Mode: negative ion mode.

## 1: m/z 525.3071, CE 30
[57.0344 ... 6% (C3H5O-); 59.9834 ... 5%; 83.0500 ... 16% (C5H7O-); 159.1026 ... 31% (C8H15O3-); 194.9191 ... 5%; 226.0911 ... 6%; 319.1925 ... 11%; 427.1732 ... 6%; 479.3016 ... 100% (C27H43O7- (CH2O2 lost)); 480.3054 ... 13%; 515.0485 ... 5%; 525.3065 ... 87% (C28H45O9- (precursor))]
Assignment: Ion formula C28H45O9-; adduct and structure open. Likely class: Steroids and steroid derivatives. Retention time: 7.2 min.

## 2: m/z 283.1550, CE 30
[57.0345 ... 4% (C3H5O-); 71.0594 ... 3%; 90.9928 ... 3%; 101.0240 ... 4% (C4H5O3-); 138.0684 ... 9% (C8H10O2-•); 152.9656 ... 3%; 163.1118 ... 4% (C11H15O-); 168.0788 ... 5%; 191.1443 ... 6% (C13H19O- (C2H4O4 lost)); 203.1443 ... 26% (C14H19O- (CH4O4 lost)); 221.1117 ... 4%; 221.1541 ... 19% (C14H21O2- (CH2O3 lost)); 226.1007 ... 3%; 235.1339 ... 3% (C14H19O3- (CH4O2 lost)); 237.1497 ... 4% (C14H21O3- (CH2O2 lost)); 247.1337 ... 23% (C15H19O3- (2 H2O lost)); 253.1441 ... 58% (C14H21O4- (CH2O lost)); 254.1480 ... 4%; 265.1447 ... 82% (C15H21O4- (H2O lost)); 266.1480 ... 6%; 274.8430 ... 3%; 283.1548 ... 100% (C15H23O5- (precursor))]
Assignment: Ion formula C15H23O5-; adduct and structure open. Retention time: 7.1 min.

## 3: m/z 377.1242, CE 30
[59.0138 ... 2%; 91.0553 ... 4% (C7H7-); 107.0501 ... 7% (C7H7O-); 134.0367 ... 2%; 135.0450 ... 100% (C8H7O2-); 136.0486 ... 3%; 137.0608 ... 5% (C8H9O2-); 145.0293 ... 5% (C9H5O2-); 146.0372 ... 3%; 149.0604 ... 8% (C9H9O2-); 150.0324 ... 2%; 165.0557 ... 2%; 179.0714 ... 4%; 181.0506 ... 12% (C9H9O4-); 195.0655 ... 10% (C10H11O4-); 235.0612 ... 9% (C12H11O5-); 329.1036 ... 8% (C18H17O6- (CH4O2 lost)); 341.1035 ... 6% (C19H17O6- (2 H2O lost)); 359.1152 ... 5%; 377.1215 ... 8% (C19H21O8- (precursor))]
Assignment: Ion formula C19H21O8-; adduct and structure open. Retention time: 7.1 min.

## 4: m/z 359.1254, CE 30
[59.0138 ... 3%; 122.0609 ... 3%; 124.0768 ... 10% (C7H10NO-); 146.0612 ... 22% (C9H8NO-); 148.0768 ... 6% (C9H10NO-); 150.0926 ... 11% (C9H12NO-); 162.0563 ... 3%; 169.1810 ... 2%; 215.1197 ... 11% (C13H15N2O-); 241.0972 ... 5% (C14H13N2O2-); 243.0911 ... 4%; 243.1139 ... 34% (C14H15N2O2-); 243.1502 ... 10% (C15H19N2O-); 271.1458 ... 15% (C16H19N2O2- (C2O4 lost)); 287.1405 ... 16% (C16H19N2O3- (C2O3 lost)); 297.1289 ... 3%; 315.1069 ... 2%; 315.1353 ... 100% (C17H19N2O4- (CO2 lost)); 315.1729 ... 4%; 316.1383 ... 6%; 359.1251 ... 88% (C18H19N2O6- (precursor))]
Assignment: C18H19N2O6-; most likely C18H20N2O6 as [M-H]-. No structure assigned. Likely class: Tetrapyrroles and derivatives. Retention time: 8.1 min.
Possible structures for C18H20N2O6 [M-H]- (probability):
  CC1=C(CCC(=O)O)C(=Cc2[nH]c(C=O)c(C)c2CCC(=O)O)NC1=O (in silico) (0.12)
  not listed (0.88)

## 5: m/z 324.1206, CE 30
[96.9597 ... 3%; 108.0328 ... 9%; 123.0563 ... 100% (C6H7N2O-); 137.0356 ... 4%; 151.0885 ... 4%; 156.0667 ... 4% (C7H10NO3-); 167.0464 ... 15% (C7H7N2O3-); 179.0702 ... 3%; 236.1406 ... 68% (C12H18N3O2- (C2O4 lost)); 280.1298 ... 31% (C13H18N3O4- (CO2 lost)); 313.2447 ... 3%; 324.1197 ... 96% (C14H18N3O6- (precursor))]
Assignment: C14H18N3O6-; most likely C14H19N3O6 as [M-H]-. No structure assigned. Retention time: 7.7 min.

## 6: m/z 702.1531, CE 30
[61.9884 ... 100%; 62.8959 ... 2%; 71.0205 ... 3%; 253.7332 ... 4%; 297.8120 ... 3%; 301.0351 ... 7% (C15H9O7-); 329.0306 ... 31% (C16H9O8-); 330.0371 ... 6%; 344.0535 ... 35% (C17H12O8-•); 345.0623 ... 11% (C17H13O8-); 405.3793 ... 3%; 516.5289 ... 3%; 639.1559 ... 58%; 640.1628 ... 9%]
Assignment: Level 4: C28H32NO20-. Retention time: 7.4 min.

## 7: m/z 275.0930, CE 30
[57.0344 ... 3% (C3H5O-); 79.9573 ... 2%; 81.0344 ... 3% (C5H5O-); 83.0138 ... 2% (C4H3O2-); 93.0341 ... 2% (C6H5O-); 95.0502 ... 2% (C6H7O-); 107.0503 ... 8% (C7H7O-); 125.0242 ... 9% (C6H5O3-); 131.0493 ... 3% (C9H7O-); 147.0816 ... 3% (C10H11O-); 167.0347 ... 7% (C8H7O4-); 171.0811 ... 3% (C12H11O-); 173.0600 ... 3% (C11H9O2-); 189.0927 ... 3% (C12H13O2- (C3H2O3 lost)); 191.0713 ... 12% (C11H11O3- (C4H4O2 lost)); 217.0507 ... 3% (C12H9O4- (C3H6O lost)); 231.1020 ... 15% (C14H15O3- (CO2 lost)); 235.0611 ... 4% (C12H11O5- (C3H4 lost)); 257.0835 ... 1%; 275.0924 ... 100% (C15H15O5- (precursor))]
Assignment: C15H15O5-; most likely C15H16O5 as [M-H]-. No structure assigned. Retention time: 7.3 min.

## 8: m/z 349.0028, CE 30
[269.0455 ... 100% (C15H9O5- (SO3 lost)); 270.0492 ... 5%; 349.0024 ... 60% (C15H9O8S- (precursor))]
Assignment: C15H9O8S-; most likely C15H10O8S as [M-H]-. No structure assigned. Retention time: 8.5 min.

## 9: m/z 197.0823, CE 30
[59.0138 ... 8% (C2H3O2-); 61.9883 ... 3%; 69.0648 ... 6%; 96.9614 ... 4%; 97.9608 ... 2%; 113.9560 ... 2%; 135.0816 ... 5% (C9H11O- (CH2O3 lost)); 140.9512 ... 7%; 141.9506 ... 3%; 148.9725 ... 2%; 153.0920 ... 100% (C9H13O2- (CO2 lost)); 154.0957 ... 4%; 162.8396 ... 7%; 168.9467 ... 2%; 178.9986 ... 5%; 197.0816 ... 16% (C10H13O4- (precursor))]
Assignment: C10H13O4-; most likely C10H14O4 as [M-H]-. No structure assigned. Retention time: 8.0 min.
Possible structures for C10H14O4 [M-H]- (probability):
  Camphanic acid, CC12CCC(C(=O)O)(OC1=O)C2(C)C (0.06)
  not listed (0.94)

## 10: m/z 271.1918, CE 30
[98.0371 ... 1%; 115.0763 ... 2% (C6H11O2-); 124.1225 ... 1%; 127.1127 ... 1% (C8H15O-); 137.0970 ... 1% (C9H13O-); 139.0763 ... 3% (C8H11O2-); 141.1284 ... 3% (C9H17O-); 153.0920 ... 3% (C9H13O2-); 155.1077 ... 12% (C9H15O2-); 180.9465 ... 1%; 209.1530 ... 1%; 255.0058 ... 1%; 258.2750 ... 1%; 262.8081 ... 1%; 271.1913 ... 100% (C15H27O4- (precursor))]
Assignment: C15H27O4-; most likely C15H28O4 as [M-H]-. No structure assigned. Retention time: 7.9 min.

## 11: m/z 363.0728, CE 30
[71.0502 ... 3%; 95.0501 ... 10% (C6H7O-); 97.0295 ... 11% (C5H5O2-); 99.9258 ... 3%; 121.0297 ... 5% (C7H5O2-); 137.0244 ... 6%; 139.0399 ... 66% (C7H7O3-); 153.0559 ... 7%; 165.0192 ... 64% (C8H5O4-); 166.0230 ... 3%; 182.0227 ... 2%; 183.0297 ... 100% (C8H7O5-); 184.0331 ... 3%; 197.0458 ... 21% (C9H9O5-); 275.1316 ... 2%; 319.0839 ... 5%; 363.0727 ... 8% (C17H15O9- (precursor))]
Assignment: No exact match. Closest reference: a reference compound, COc1c(O)cc(O)c(C(=O)Oc2cc(C)c(C(=O)O)c(O)c2)c1C ([M-H]- 347.0772), shifted by +15.9949 (+O). So [M-H]- of C17H16O9. Most simply an extra oxygen (hydroxylated or oxidized form), position undetermined. Treat the relationship as a lead only. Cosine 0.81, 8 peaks. Retention time: 7.5 min.

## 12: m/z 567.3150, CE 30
[61.9884 ... 2%; 63.0343 ... 2%; 63.0378 ... 5%; 82.0299 ... 1%; 116.0715 ... 16% (C5H10NO2-); 126.0198 ... 1%; 126.0558 ... 1%; 127.0512 ... 9% (C5H7N2O2-); 140.0717 ... 2% (C7H10NO2-); 165.0550 ... 1%; 172.0864 ... 1%; 174.0626 ... 1%; 180.1040 ... 1%; 181.0980 ... 2% (C9H13N2O2-); 185.1662 ... 4% (C10H21N2O-); 208.1090 ... 30% (C10H14N3O2-); 209.0934 ... 3% (C10H13N2O3-); 223.1088 ... 5% (C11H15N2O3-); 226.1196 ... 34% (C10H16N3O3-); 229.1564 ... 3% (C11H21N2O3-); 242.1875 ... 3% (C12H24N3O2-); 296.1978 ... 3% (C15H26N3O3-); 340.1887 ... 4% (C18H28O6-•); 354.1795 ... 2%; 357.2138 ... 2% (C16H29N4O5-); 567.3147 ... 100% (C26H43N6O8- (precursor))]
Assignment: C26H43N6O8-; most likely C26H44N6O8 as [M-H]-. No structure assigned. Likely class: Polypeptides. Retention time: 7.9 min.

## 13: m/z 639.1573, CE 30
[62.0009 ... 2%; 71.0170 ... 3%; 71.0203 ... 5%; 286.0125 ... 9%; 287.0198 ... 6%; 301.0360 ... 16% (C15H9O7-); 302.0427 ... 6%; 314.0072 ... 7%; 329.0305 ... 88% (C16H9O8-); 330.0372 ... 19% (C16H10O8-•); 344.0538 ... 97% (C17H12O8-•); 345.0600 ... 29%; 400.2034 ... 3%; 639.1569 ... 100% (C28H31O17- (precursor))]
Assignment: C28H31O17-; most likely C28H32O17 as [M-H]-. No structure assigned. Likely class: Flavonoids. Retention time: 7.3 min.

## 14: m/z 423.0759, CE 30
[61.9884 ... 2%; 79.9574 ... 9%; 96.9600 ... 4% (HO4S-); 106.9057 ... 1%; 135.0459 ... 2% (C8H7O2-); 136.0165 ... 7% (C7H4O3-•); 137.0240 ... 9% (C7H5O3-); 151.0400 ... 42% (C8H7O3-); 191.0713 ... 2% (C11H11O3-); 212.8078 ... 1%; 223.8930 ... 1%; 343.1186 ... 42% (C19H19O6- (SO3 lost)); 344.1216 ... 2%; 383.4268 ... 1%; 423.0755 ... 100% (C19H19O9S- (precursor))]
Assignment: C19H19O9S-; most likely C19H20O9S as [M-H]-. No structure assigned. Likely class: Furanoid lignans. Retention time: 8.1 min.

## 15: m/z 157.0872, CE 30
[89.0243 ... 10% (C3H5O3- (C5H8 lost)); 111.0815 ... 43% (C7H11O- (CH2O2 lost)); 143.1289 ... 2%; 157.0871 ... 100% (C8H13O3- (precursor))]
Assignment: Ion formula C8H13O3-; adduct and structure open. Retention time: 8.1 min.

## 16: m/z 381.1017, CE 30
[79.9573 ... 4%; 241.1230 ... 2% (C16H17O2-); 253.1230 ... 16% (C17H17O2-); 271.1338 ... 5% (C17H19O3-); 301.1443 ... 50% (C18H21O4- (SO3 lost)); 302.1465 ... 3%; 381.1012 ... 100% (C18H21O7S- (precursor))]
Assignment: C18H21O7S-; most likely C18H22O7S as [M-H]-. No structure assigned. Retention time: 7.9 min.

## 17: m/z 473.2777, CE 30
[67.9639 ... 11%; 98.0609 ... 2%; 115.0876 ... 11% (C5H11N2O-); 125.0717 ... 6% (C6H9N2O-); 125.9021 ... 1%; 130.0874 ... 12% (C6H12NO2-); 146.0611 ... 2%; 181.1346 ... 4% (C10H17N2O-); 183.1501 ... 11% (C10H19N2O-); 192.2384 ... 2%; 200.1073 ... 5% (C13H14NO-); 212.2122 ... 2%; 227.1403 ... 58% (C11H19N2O3-); 228.1431 ... 2%; 245.1294 ... 9% (C14H17N2O2-); 261.2673 ... 2%; 313.1926 ... 5% (C19H25N2O2-); 357.1811 ... 2% (C20H25N2O4-); 357.6783 ... 1%; 386.6678 ... 2%; 440.9403 ... 2%; 473.2766 ... 100% (C25H37N4O5- (precursor))]
Assignment: C25H37N4O5-; most likely C25H38N4O5 as [M-H]-. No structure assigned. Likely class: Polypeptides. Retention time: 8.3 min.
Possible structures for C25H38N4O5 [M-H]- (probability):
  CC(C)CC(NC(=O)C1CCCN1C(=O)C(Cc1ccccc1)NC(=O)C(N)C(C)C)C(=O)O (in silico) (0.10)
  CCC(C)C(NC(=O)C1CCCN1C(=O)C(Cc1ccccc1)NC(=O)C(N)C(C)C)C(=O)O (in silico) (0.09)
  not listed (0.81)

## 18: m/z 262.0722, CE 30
[71.0137 ... 10% (C3H3O2-); 79.9571 ... 6%; 80.9652 ... 2%; 96.9598 ... 15%; 97.0735 ... 3%; 115.0035 ... 24% (C4H3O4-); 146.0611 ... 100% (C9H8NO-); 147.0450 ... 23% (C9H7O2-); 156.0817 ... 4%; 174.0926 ... 6% (C11H12NO- (C2O4 lost)); 175.8852 ... 2%; 191.1265 ... 2%; 200.0709 ... 10% (C12H10NO2- (CH2O3 lost)); 218.0824 ... 58% (C12H12NO3- (CO2 lost)); 262.0713 ... 84% (C13H12NO5- (precursor))]
Assignment: Ion formula C13H12NO5-; adduct and structure open. Likely class: Carboxylic acids and derivatives. Retention time: 7.8 min.

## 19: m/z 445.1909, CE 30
[67.9661 ... 3%; 96.9600 ... 43% (HO4S-); 385.1691 ... 1%; 415.1803 ... 2% (C20H31O7S- (CH2O lost)); 445.1900 ... 100% (C21H33O8S- (precursor))]
Assignment: C21H33O8S-; most likely C21H34O8S as [M-H]-. No structure assigned. Likely class: Steroids and steroid derivatives. Retention time: 8.3 min.
Possible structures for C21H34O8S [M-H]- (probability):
  CC12CCC(O)CC1CCC1C2C(OS(=O)(=O)O)CC2(C)C1CCC2(O)C(=O)CO (in silico) (0.08)
  Ptilosteroid A, C=CC1C(O)C(O)C2C3CCC4C(O)C(O)C(OS(=O)(=O)O)CC4(C)C3CCC12C (0.05)
  CC12CCC(OS(=O)(=O)O)CC1CCC1C2C(O)CC2(C)C1CCC2(O)C(=O)CO (in silico) (0.04)
  not listed (0.83)

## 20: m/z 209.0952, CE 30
[61.9885 ... 3%; 78.9591 ... 100% (O3P-); 121.0299 ... 5%; 153.0323 ... 63% (C4H10O4P- (C4H8 lost)); 209.0951 ... 81% (C8H18O4P- (precursor))]
Assignment: C8H18O4P-; most likely C8H19O4P as [M-H]-. No structure assigned. Retention time: 8.4 min.
Possible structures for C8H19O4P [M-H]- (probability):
  Di-n-butyl phosphate, CCCCOP(=O)(O)OCCCC (0.22)
  ditert-butyl hydrogen phosphate, CC(C)(C)OP(=O)(O)OC(C)(C)C (0.06)
  bis(2-methylpropyl) hydrogen phosphate, CC(C)COP(=O)(O)OCC(C)C (0.04)
  not listed (0.68)

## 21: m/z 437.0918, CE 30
[61.9882 ... 3%; 65.0562 ... 1%; 79.9574 ... 27%; 122.0374 ... 1%; 136.0163 ... 4% (C7H4O3-•); 137.0242 ... 6% (C7H5O3-); 138.0019 ... 1%; 151.0400 ... 4% (C8H7O3-); 175.0405 ... 1%; 176.0481 ... 4% (C10H8O3-•); 184.8256 ... 1%; 190.0638 ... 2%; 268.8138 ... 1%; 312.1002 ... 2%; 327.1238 ... 3% (C19H19O5-); 342.1108 ... 16% (C19H18O6-•); 357.0914 ... 2%; 357.1350 ... 34% (C20H21O6- (SO3 lost)); 358.1399 ... 2%; 437.0911 ... 100% (C20H21O9S- (precursor))]
Assignment: C20H21O9S-; most likely C20H22O9S as [M-H]-. No structure assigned. Retention time: 8.3 min.
Possible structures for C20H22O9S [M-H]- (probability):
  COc1cc(C2OCC3C(c4ccc(OS(=O)(=O)O)c(OC)c4)OCC23)ccc1O (0.18)
  not listed (0.82)

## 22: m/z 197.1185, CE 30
[59.0138 ... 100% (C2H3O2-); 96.9613 ... 3%; 140.9514 ... 3%; 153.0920 ... 11% (C9H13O2- (C2H4O lost)); 160.8427 ... 2%; 162.8395 ... 6%; 197.1180 ... 18% (C11H17O3- (precursor))]
Assignment: C11H17O3-; most likely C11H18O3 as [M-H]-. No structure assigned. Retention time: 8.0 min.
Possible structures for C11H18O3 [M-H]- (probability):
  2-(2-butyl-3-oxocyclopentyl)acetic acid, CCCCC1C(=O)CCC1CC(=O)O (0.08)
  CC1(C)C2CCC(O)(CC(=O)O)C1C2 (0.04)
  not listed (0.88)

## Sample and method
Acquired on: Thermo Scientific Q Exactive Plus
